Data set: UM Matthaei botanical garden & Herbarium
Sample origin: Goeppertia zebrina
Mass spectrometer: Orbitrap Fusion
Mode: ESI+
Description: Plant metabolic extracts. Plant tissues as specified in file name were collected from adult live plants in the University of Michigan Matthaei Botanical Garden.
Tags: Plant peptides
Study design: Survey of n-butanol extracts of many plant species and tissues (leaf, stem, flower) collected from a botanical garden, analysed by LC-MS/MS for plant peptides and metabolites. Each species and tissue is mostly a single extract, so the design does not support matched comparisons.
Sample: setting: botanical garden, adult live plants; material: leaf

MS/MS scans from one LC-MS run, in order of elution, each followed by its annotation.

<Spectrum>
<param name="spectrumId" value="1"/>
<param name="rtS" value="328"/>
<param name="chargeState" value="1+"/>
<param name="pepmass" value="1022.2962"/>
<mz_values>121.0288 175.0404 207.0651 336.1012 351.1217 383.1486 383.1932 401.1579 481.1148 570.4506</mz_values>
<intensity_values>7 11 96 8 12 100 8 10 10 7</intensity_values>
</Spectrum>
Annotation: No annotation.

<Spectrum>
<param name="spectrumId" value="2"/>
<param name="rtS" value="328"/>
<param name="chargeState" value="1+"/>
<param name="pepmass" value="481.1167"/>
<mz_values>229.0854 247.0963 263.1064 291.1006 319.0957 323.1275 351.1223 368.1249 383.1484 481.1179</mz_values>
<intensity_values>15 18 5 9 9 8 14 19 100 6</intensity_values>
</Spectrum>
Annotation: Ion formula C22H25O10S+; adduct and structure open.
Peak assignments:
- 481.1179 precursor
- 383.1484 C22H23O6+ (loss of H2O4S)
- 368.1249 C21H20O6+•
- 351.1223 C21H19O5+
- 323.1275 C20H19O4+
- 319.0957 C20H15O4+
- 291.1006 C19H15O3+
- 263.1064 C18H15O2+
- 247.0963 C14H15O4+
- 229.0854 C14H13O3+

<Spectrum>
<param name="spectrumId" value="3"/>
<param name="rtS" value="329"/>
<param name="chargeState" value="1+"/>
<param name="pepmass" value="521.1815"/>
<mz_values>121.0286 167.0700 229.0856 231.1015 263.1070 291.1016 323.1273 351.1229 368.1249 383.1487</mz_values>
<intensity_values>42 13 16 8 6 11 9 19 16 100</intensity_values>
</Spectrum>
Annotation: Ion formula C29H29O9+; adduct and structure open.
Peak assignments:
- 383.1487 C22H23O6+
- 368.1249 C21H20O6+•
- 351.1229 C21H19O5+
- 323.1273 C20H19O4+
- 291.1016 C19H15O3+
- 263.1070 C18H15O2+
- 231.1015 C14H15O3+
- 229.0856 C14H13O3+
- 167.0700 C9H11O3+
- 121.0286 C7H5O2+

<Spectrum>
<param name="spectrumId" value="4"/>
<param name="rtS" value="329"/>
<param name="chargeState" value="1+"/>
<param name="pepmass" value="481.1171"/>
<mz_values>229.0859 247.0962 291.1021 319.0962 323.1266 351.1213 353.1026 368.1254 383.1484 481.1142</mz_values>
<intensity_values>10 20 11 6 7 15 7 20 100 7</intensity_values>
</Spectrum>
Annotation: Ion formula C22H25O10S+; adduct and structure open.
Peak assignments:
- 481.1142 precursor
- 383.1484 C22H23O6+ (loss of H2O4S)
- 368.1254 C21H20O6+•
- 353.1026 C20H17O6+
- 351.1213 C21H19O5+
- 323.1266 C20H19O4+
- 319.0962 C20H15O4+
- 291.1021 C19H15O3+
- 247.0962 C14H15O4+
- 229.0859 C14H13O3+

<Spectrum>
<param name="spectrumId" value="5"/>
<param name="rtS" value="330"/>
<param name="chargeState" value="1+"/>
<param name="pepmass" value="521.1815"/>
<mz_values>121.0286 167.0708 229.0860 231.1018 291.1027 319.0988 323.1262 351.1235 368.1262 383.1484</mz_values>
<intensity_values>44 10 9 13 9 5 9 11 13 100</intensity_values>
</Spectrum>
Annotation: Ion formula C29H29O9+; adduct and structure open.
Peak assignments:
- 383.1484 C22H23O6+
- 368.1262 C21H20O6+•
- 351.1235 C21H19O5+
- 291.1027 C19H15O3+
- 231.1018 C14H15O3+
- 229.0860 C14H13O3+
- 167.0708 C9H11O3+
- 121.0286 C7H5O2+

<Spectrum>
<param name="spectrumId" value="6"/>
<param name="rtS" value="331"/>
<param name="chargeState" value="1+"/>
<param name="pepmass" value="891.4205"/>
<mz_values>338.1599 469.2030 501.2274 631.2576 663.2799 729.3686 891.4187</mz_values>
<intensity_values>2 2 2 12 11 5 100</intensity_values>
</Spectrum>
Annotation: Not annotated.

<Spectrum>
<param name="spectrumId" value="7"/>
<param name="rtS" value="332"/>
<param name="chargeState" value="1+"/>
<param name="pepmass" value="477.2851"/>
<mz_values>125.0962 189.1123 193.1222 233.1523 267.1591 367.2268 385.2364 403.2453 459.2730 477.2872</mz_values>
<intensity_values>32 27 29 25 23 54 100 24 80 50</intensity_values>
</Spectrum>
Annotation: Ion formula C27H41O7+; adduct and structure open.
Peak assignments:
- 477.2872 precursor
- 459.2730 C27H39O6+ (loss of H2O)
- 385.2364 C24H33O4+ (loss of C3H8O3)
- 367.2268 C24H31O3+
- 267.1591 C15H23O4+
- 193.1222 C12H17O2+
- 189.1123 C9H17O4+
- 125.0962 C8H13O+

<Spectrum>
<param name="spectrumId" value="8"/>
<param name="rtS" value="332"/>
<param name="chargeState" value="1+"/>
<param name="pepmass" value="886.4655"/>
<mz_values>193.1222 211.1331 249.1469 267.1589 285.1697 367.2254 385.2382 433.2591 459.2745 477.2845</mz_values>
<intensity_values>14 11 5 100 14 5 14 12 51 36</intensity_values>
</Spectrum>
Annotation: No confident match or formula.
